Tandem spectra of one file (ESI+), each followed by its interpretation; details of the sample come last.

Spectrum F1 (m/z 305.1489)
dominant, above 60% of base peak:
164.0708 [C9H10NO2+ (loss of C7H11NO2)]
major, 25-60%:
136.0758 [C8H10NO+ (loss of C8H11NO3)] 152.0707 [C8H10NO2+ (loss of C8H11NO2)]
minor, 5-25%:
182.0814 [C9H12NO3+ (loss of C7H9NO)] 122.0599 [C7H8NO+ (loss of C9H13NO3)] 287.1395 [C16H19N2O3+ (loss of H2O)] 170.0814 [C8H12NO3+ (loss of C8H9NO)]
trace, below 5%:
124.0760 [C7H10NO+ (loss of C9H11NO3)] 166.0868 [C9H12NO2+ (loss of C7H9NO2)] 184.0973
Interpretation: Composition C16H21N2O4+; not identified further. RT 2.6 min.

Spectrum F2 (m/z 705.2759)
dominant, above 60% of base peak:
705.2771 [C34H40F3N4O9+ (precursor)]
major, 25-60%:
518.1926 361.1162 655.2350 [C33H35F2N3O9+•] 179.0555 [C6H11O6+] 687.2663 [C34H38F3N4O8+ (loss of H2O)]
minor, 5-25%:
335.1342 673.2465 [C33H36F3N4O8+ (loss of CH4O)] 472.1860 362.1265 [C12H22F2NO9+] 246.8062 201.7840 444.1509 165.1339 [C5H17N4O2+] 376.1621 [C23H20F2N3+] 124.8746 103.1430
Interpretation: Best formula C34H39F3N4O9 as [M+H]+; not identified further. RT 2.6 min.

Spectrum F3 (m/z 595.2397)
dominant, above 60% of base peak:
193.0497 [C10H9O4+]
minor, 5-25%:
161.0236 [C9H5O3+] 133.0284 [C8H5O2+]
trace, below 5%:
595.2321 355.1024 [C16H19O9+] 337.0905
Interpretation: Ion formula probably C29H39O13+. RT 2.7 min.

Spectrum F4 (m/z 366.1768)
dominant, above 60% of base peak:
127.0392 [C6H7O3+] 85.0285 [C4H5O2+] 105.0183 [C3H5O4+]
major, 25-60%:
97.0286 [C5H5O2+] 145.0498 [C6H9O4+]
minor, 5-25%:
87.0079 [C3H3O3+] 231.0495 109.0285 [C6H5O2+] 159.0292 [C6H7O5+] 81.0336 [C5H5O+]
Interpretation: C15H28NO9+; most likely C15H24O9 as [M+NH4]+. No structure assigned. RT 2.7 min.
Chance of each structure for C15H24O9 [M+NH4]+: CCC=CCCOC1OC(COC(=O)CC(=O)O)C(O)C(O)C1O (0.43); something else (0.57)

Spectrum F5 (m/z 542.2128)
dominant, above 60% of base peak:
166.0867 [C9H12NO2+] 163.0393 [C9H7O3+]
major, 25-60%:
138.0914 [C8H12NO+] 492.1781 [C26H26N3O7+ (loss of CH6O2)] 464.1826 [C25H26N3O6+ (loss of C2H6O3)] 359.1248 [C18H19N2O6+ (loss of C9H13NO3)] 207.0657 [C11H11O4+] 339.0984 [C18H15N2O5+]
minor, 5-25%:
295.1081 [C17H15N2O3+] 327.0996 175.0387 [C10H7O3+] 371.1248 [C19H19N2O6+ (loss of C8H13NO3)] 110.0969 [C7H12N+] 208.0691 311.1028 [C17H15N2O4+] 446.1696 120.0813 [C8H10N+] 283.1070 506.1864 327.2059 267.0764 [C15H11N2O3+] 198.8668 108.0811 [C7H10N+] 222.0123 222.0942
trace, below 5%:
96.0811 [C6H10N+]
Interpretation: C27H32N3O9+; most likely C27H31N3O9 as [M+H]+. No structure assigned. RT 2.8 min.

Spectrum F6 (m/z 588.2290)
dominant, above 60% of base peak:
207.0657 [C11H11O4+] 220.1187 [C9H18NO5+]
minor, 5-25%:
175.0388 [C10H7O3+] 90.0551 [C3H8NO2+] 202.1080 [C9H16NO4+] 163.0394 [C9H7O3+]
trace, below 5%:
119.0496 [C8H7O+] 184.0970 361.1938 374.3730 177.0549 84.9318 240.7242 146.8780
Interpretation: C26H38NO14+; most likely C26H37NO14 as [M+H]+. No structure assigned. RT 2.8 min.

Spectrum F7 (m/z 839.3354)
dominant, above 60% of base peak:
627.2469 [C34H35N4O8+] 204.0660 [C11H10NO3+] 325.1183 [C18H17N2O4+]
major, 25-60%:
474.1674 [C26H24N3O6+] 303.1335 [C16H19N2O4+] 285.1241 [C16H17N2O3+] 166.0864 [C9H12NO2+]
minor, 5-25%:
357.1462 [C19H21N2O5+] 415.1534 609.2352 [C33H37O11+] 462.1673 [C25H24N3O6+] 190.0506 [C10H8NO3+] 659.2678 [C29H43N2O15+ (loss of C12H8N2)] 136.0762 [C8H10NO+] 456.1568 [C26H22N3O5+] 487.1714 [C24H27N2O9+] 138.0916 [C8H12NO+] 789.2994 [C40H45N4O13+ (loss of CH6O2)] 323.1019 [C18H15N2O4+] 506.1935 [C27H28N3O7+] 327.1353 [C18H19N2O4+] 243.1128 [C14H15N2O2+] 432.1555 [C24H22N3O5+] 414.1439 [C24H20N3O4+] 287.1014
trace, below 5%:
420.1563 [C23H22N3O5+] 627.1509 273.1222 585.2301 108.0809 [C7H10N+] 120.0806 [C8H10N+] 444.1553 309.1227 446.1717 297.1232 257.1302
Interpretation: C41H51N4O15+; most likely C41H50N4O15 as [M+H]+. No structure assigned. RT 2.8 min.
Chance of each structure for C41H50N4O15 [M+H]+: Ep-PxB-2, COC(=O)C1C(=O)c2c([nH]c(Cc3[nH]c(C=O)c(C)c3CCOC3OC(CO)C(O)C(O)C3O)c2C)C1c1[nH]c(C=C2NC(=O)C(C(O)CO)=C2C)c(C)c1CCC(=O)O (0.30); something else (0.70)

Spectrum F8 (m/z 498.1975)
dominant, above 60% of base peak:
207.0656 [C11H11O4+]
major, 25-60%:
175.0393 [C10H7O3+]
minor, 5-25%:
112.0759 [C6H10NO+] 369.1192 [C17H21O9+ (loss of C6H11NO2)] 147.0443 [C9H7O2+] 351.1078 [C17H19O8+ (loss of C6H13NO3)]
trace, below 5%:
119.0495
Interpretation: Composition C23H32NO11+; not identified further. RT 2.8 min.

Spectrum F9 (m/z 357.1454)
dominant, above 60% of base peak:
204.0659 [C11H10NO3+ (loss of C8H11NO2)]
major, 25-60%:
172.0396 [C10H6NO2+ (loss of C9H15NO3)]
minor, 5-25%:
177.0550 [C10H9O3+ (loss of C9H12N2O2)]
trace, below 5%:
145.0293
Interpretation: Composition C19H21N2O5+; not identified further. May be an in-source fragment of F7. RT 2.9 min.

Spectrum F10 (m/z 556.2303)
dominant, above 60% of base peak:
166.0866 [C9H12NO2+]
major, 25-60%:
492.1771 [C26H26N3O7+ (loss of C2H8O2)] 138.0916 [C8H12NO+] 464.1828 [C25H26N3O6+ (loss of C3H8O3)] 359.1248 [C18H19N2O6+ (loss of C10H15NO3)] 339.0981 [C18H15N2O5+] 327.0979 [C17H15N2O5+] 371.1245 [C19H19N2O6+ (loss of C9H15NO3)]
minor, 5-25%:
110.0965 [C7H12N+] 295.1079 [C17H15N2O3+] 446.1718 [C25H24N3O5+ (loss of C3H10O4)] 283.1077 [C16H15N2O3+] 120.0808 [C8H10N+] 311.1037 [C17H15N2O4+] 96.0810 [C6H10N+] 281.0916 [C16H13N2O3+] 524.2026 [C27H30N3O8+ (loss of CH4O)] 293.0926 [C17H13N2O3+] 321.0861 299.1033 [C16H15N2O4+] 353.1125 [C19H17N2O5+] 163.0394 [C9H7O3+] 506.1901 418.1770 [C24H24N3O4+ (loss of C4H10O5)] 341.1141 [C18H17N2O5+] 474.1671 [C26H24N3O6+ (loss of C2H10O3)] 108.0810 [C7H10N+] 148.0762 [C9H10NO+] 207.0654 [C11H11O4+] 436.1881 [C24H26N3O5+ (loss of C4H8O4)]
trace, below 5%:
136.0762 [C8H10NO+] 287.1024 [C15H15N2O4+] 309.0862 265.0985
Interpretation: C28H34N3O9+; most likely C28H33N3O9 as [M+H]+. No structure assigned. RT 2.9 min.

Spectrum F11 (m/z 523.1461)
dominant, above 60% of base peak:
207.0656 [C11H11O4+]
major, 25-60%:
175.0393 [C10H7O3+]
minor, 5-25%:
147.0444 [C9H7O2+] 119.0494 [C8H7O+] 351.1084 [C17H19O8+ (loss of C7H8O5)]
trace, below 5%:
91.0543 [C7H7+] 81.0338
Interpretation: C24H27O13+; most likely C24H26O13 as [M+H]+. No structure assigned. RT 2.9 min.

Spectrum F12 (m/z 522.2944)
dominant, above 60% of base peak:
177.0548 [C10H9O3+] 135.1169 [C10H15+] 203.1797 [C15H23+] 119.0856 [C9H11+]
major, 25-60%:
221.1900 [C15H25O+] 81.0703 [C6H9+] 133.1015 [C10H13+] 107.0856 [C8H11+] 127.1119 [C8H15O+] 147.1169 [C11H15+] 109.1013 [C8H13+]
minor, 5-25%:
105.0702 [C8H9+] 95.0857 [C7H11+] 143.1068 [C8H15O2+] 93.0700 [C7H9+] 85.0287 [C4H5O2+] 161.1328 [C12H17+] 123.1167 [C9H15+] 105.0184 [C3H5O4+] 175.1485 [C13H19+] 127.0391 [C6H7O3+] 145.0285 [C9H5O2+] 109.0287 [C6H5O2+] 85.0651 [C5H9O+] 121.1014 [C9H13+] 163.0389 [C9H7O3+] 79.0545 [C6H7+]
trace, below 5%:
221.1559 81.0340 [C5H5O+] 87.0079 [C3H3O3+] 137.1332 [C10H17+] 149.1326 97.0284 193.1590 321.0965 145.0504
Interpretation: C24H44NO11+; most likely C24H40O11 as [M+NH4]+. No structure assigned. RT 3.0 min.

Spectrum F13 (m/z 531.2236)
dominant, above 60% of base peak:
163.0393 [C9H7O3+]
minor, 5-25%:
133.0648 [C9H9O+] 191.1434 [C13H19O+] 189.1276 [C13H17O+] 207.1384 [C13H19O2+] 207.0657 [C11H11O4+] 147.1169 [C11H15+]
trace, below 5%:
135.0441 [C8H7O2+] 145.0287 [C9H5O2+] 149.0957
Interpretation: Composition C28H35O10+; not identified further. RT 3.0 min.

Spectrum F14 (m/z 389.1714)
dominant, above 60% of base peak:
204.0659 [C11H10NO3+ (loss of C9H15NO3)]
major, 25-60%:
172.0396 [C10H6NO2+]
minor, 5-25%:
357.1451 [C19H21N2O5+ (loss of CH4O)]
trace, below 5%:
166.0864
Interpretation: C20H25N2O6+; most likely C20H24N2O6 as [M+H]+. No structure assigned. RT 3.0 min.

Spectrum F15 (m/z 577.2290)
dominant, above 60% of base peak:
177.0549 [C10H9O3+]
minor, 5-25%:
145.0287 [C9H5O2+] 193.0499 [C10H9O4+] 321.0972 [C16H17O7+]
trace, below 5%:
339.1070 163.0395 577.2252 [C29H37O12+ (precursor)] 117.0335 161.0238 207.0660
Interpretation: Ion formula probably C29H37O12+. RT 3.1 min.

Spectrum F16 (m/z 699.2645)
dominant, above 60% of base peak:
667.2384 [C34H36N4NaO9+ (loss of CH4O)]
major, 25-60%:
343.1270 [C16H20N2NaO5+] 699.2645 [C35H40N4NaO10+ (precursor)]
minor, 5-25%:
649.2287 369.1063 [C17H18N2NaO6+] 379.1274 [C19H20N2NaO5+] 325.1149 [C13H17N4O6+] 514.1580 [C26H25N3NaO7+ (loss of C9H15NO3)] 639.2442 [C33H36N4NaO8+ (loss of C2H4O2)]
trace, below 5%:
342.1162 [C13H21NNaO8+] 496.1493 623.2486 681.2529 226.0472 341.1107
Interpretation: C35H40N4NaO10+; most likely C35H40N4O10 as [M+Na]+. No structure assigned. Class: Tetrapyrroles and derivatives. RT 3.1 min.
Chance of each structure for C35H40N4O10 [M+Na]+: Ep-PxB-3, COC(=O)C1C(=O)c2c([nH]c(Cc3[nH]c(C=O)c(C)c3CCO)c2C)C1c1[nH]c(C=C2NC(=O)C(C(O)CO)=C2C)c(C)c1CCC(=O)O (in silico) (0.21); something else (0.79)

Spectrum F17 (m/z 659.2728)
dominant, above 60% of base peak:
474.1667 [C26H24N3O6+ (loss of C9H15NO3)] 204.0658 [C11H10NO3+] 627.2460 [C34H35N4O8+ (loss of CH4O)] 325.1184 [C18H17N2O4+] 285.1236 [C16H17N2O3+]
major, 25-60%:
303.1340 [C16H19N2O4+] 166.0865 [C9H12NO2+] 415.1538 [C26H23O5+] 190.0499 [C10H8NO3+] 462.1659 [C25H24N3O6+ (loss of C10H15NO3)] 456.1558 [C26H22N3O5+]
minor, 5-25%:
432.1548 [C24H22N3O5+] 138.0917 [C8H12NO+] 243.1129 [C14H15N2O2+] 297.1240 [C17H17N2O3+] 609.2344 [C34H33N4O7+ (loss of CH6O2)] 585.2344 [C32H33N4O7+ (loss of C3H6O2)] 323.1030 [C18H15N2O4+] 506.1922 [C27H28N3O7+ (loss of C8H11NO2)] 414.1471 [C26H22O5+•] 172.0395 [C10H6NO2+] 136.0759 [C8H10NO+] 287.1023 [C15H15N2O4+] 343.1293 [C18H19N2O5+] 444.1535 [C22H24N2O8+•] 108.0811 273.1228 [C15H17N2O3+] 124.0756 257.1285 110.0965 357.1471 [C22H19N3O2+•] 420.1544 [C23H22N3O5+] 446.1705 [C25H24N3O5+] 301.1183 [C16H17N2O4+] 327.1355 [C18H19N2O4+] 386.1504 [C23H20N3O3+]
Interpretation: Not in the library, but it fragments like Ep-PxB-6 (C=CC1=C(C)C(=Cc2[nH]c(C3c4[nH]c(Cc5[nH]c(C=O)c(C)c5CCO)c(C)c4C(=O)C3C(=O)OC)c(CCC(=O)O)c2C)NC1=O) offset by +15.9949 = +O. Ion C35H39N4O9+, neutral C35H38N4O9. Reads as an extra oxygen (hydroxylated or oxidized form). The scaffold is a hypothesis. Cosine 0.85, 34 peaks. RT 3.1 min.

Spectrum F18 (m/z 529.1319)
dominant, above 60% of base peak:
391.1008 [C17H20NaO9+ (loss of C7H6O3)] 409.1111 [C17H22NaO10+ (loss of C7H4O2)]
major, 25-60%:
529.1326 [C24H26NaO12+ (precursor)] 207.0656 [C11H11O4+]
minor, 5-25%:
175.0396 [C10H7O3+] 161.0213 [C7H6NaO3+] 163.0393 [C9H7O3+]
trace, below 5%:
147.0442 119.0493 229.0477 91.0543 109.0282
Interpretation: C24H26NaO12+; most likely C24H26O12 as [M+Na]+. No structure assigned. RT 3.2 min.

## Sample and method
Organism: Cucumis melo
Acquired on: Q Exactive
Run details: treatment: Pseudomonas 1606 and 3610 together; material: leaf 4
Data set: bacterized plants
Keywords: Bacterized plants
Accession: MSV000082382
